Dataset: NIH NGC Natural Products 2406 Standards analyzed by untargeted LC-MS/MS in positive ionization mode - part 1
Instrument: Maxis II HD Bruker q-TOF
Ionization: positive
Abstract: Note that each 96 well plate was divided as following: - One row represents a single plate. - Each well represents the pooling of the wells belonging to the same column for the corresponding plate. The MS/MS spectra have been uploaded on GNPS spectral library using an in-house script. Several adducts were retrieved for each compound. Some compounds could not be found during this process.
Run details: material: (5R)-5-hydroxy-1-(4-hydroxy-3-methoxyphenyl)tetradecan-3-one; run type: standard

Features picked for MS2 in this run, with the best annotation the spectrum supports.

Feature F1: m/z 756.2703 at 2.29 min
[181.088,4%]
[185.059,4%] "C12H9O2+"
[239.070,6%] "C15H11O3+"
[282.089,58%]
[283.093,11%]
[298.084,5%] "C20H12NO2+"
[313.108,80%] "C18H17O5+"
[314.110,10%]
[322.118,6%]
[338.111,7%] "C12H20NO10+"
[353.147,4%] "C14H25O10+"
[397.129,100%] "C22H21O7+"
[398.132,11%]
[399.137,4%]
Likely formula C34H42O18 ([M+NH4]+, ion C34H46NO18+). Estimated probability 0.95.
Chance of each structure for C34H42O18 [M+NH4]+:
- Picropodophyllin-4-O-, COc1cc(C2c3cc4c(cc3C(OC3OC(COC5OC(CO)C(O)C(O)C5O)C(O)C(O)C3O)C3COC(=O)C23)OCO4)cc(OC)c1OC: 44%
- COc1cc(C2c3cc4c(cc3C(OC3OC(CO)C(O)C(O)C3OC3OC(CO)C(O)C(O)C3O)C3COC(=O)C23)OCO4)cc(OC)c1OC (in silico): 3%
- COc1cc(C2c3cc4c(cc3C(OC3OC(CO)C(OC5OC(CO)C(O)C(O)C5O)C(O)C3O)C3COC(=O)C23)OCO4)cc(OC)c1OC (in silico): 3%
- other: 50%

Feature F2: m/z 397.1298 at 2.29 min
[166.063,12%]
[239.070,35%] "C15H11O3+"
[240.073,13%]
[265.088,9%] "C17H13O3+"
[267.068,47%] "C16H11O4+"
[279.101,8%] "C18H15O3+"
[282.090,100%]
[283.056,16%]
[283.096,17%]
[292.072,8%]
[313.107,98%] "C18H17O5+ (loss of C4H4O2)"
[321.121,9%]
[322.120,20%]
[397.125,17%] "C22H21O7+ precursor"
Ion formula C22H21O7+; adduct and structure open. Class: Lignan lactones. Estimated probability 0.98.
Chance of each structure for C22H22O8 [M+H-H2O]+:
- Podophyllotoxin, COc1cc(C2c3cc4c(cc3C(O)C3COC(=O)C23)OCO4)cc(OC)c1OC: 30%
- COc1cc(C2c3cc4c(cc3C(O)C3COC(=O)C23)OOC4)cc(OC)c1OC: 9%
- other: 61%

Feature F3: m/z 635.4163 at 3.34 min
[103.039,7%] "C4H7O3+"
[121.100,8%] "C9H13+"
[157.103,7%] "C12H13+"
[157.122,6%] "C9H17O2+"
[257.193,6%]
[269.193,6%] "C19H25O+"
[285.223,13%] "C20H29O+"
[419.333,16%] "C23H47O6+"
[420.336,7%]
[437.342,100%]
[438.346,20%]
[455.352,34%] "C30H47O3+"
[456.353,9%]
[599.395,13%] "C36H55O7+ (loss of 2 H2O)"
Ion formula C36H59O9+; adduct and structure open. Estimated probability 0.94.

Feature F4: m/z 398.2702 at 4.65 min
[86.094,5%]
[103.053,7%] "C8H7+"
[109.100,4%] "C8H13+"
[117.054,4%] "C5H9O3+"
[131.032,5%]
[131.051,8%] "C9H7O+"
[131.084,5%] "C10H11+"
[135.043,76%] "C8H7O2+"
[136.049,6%]
[149.021,6%]
[161.056,11%]
[177.091,4%] "C11H13O2+"
[313.177,10%] "C20H25O3+ (loss of C5H11N)"
[398.268,100%] "C25H36NO3+ precursor"
Ion formula C25H36NO3+; adduct and structure open. Class: Benzodioxoles. Estimated probability 0.93.
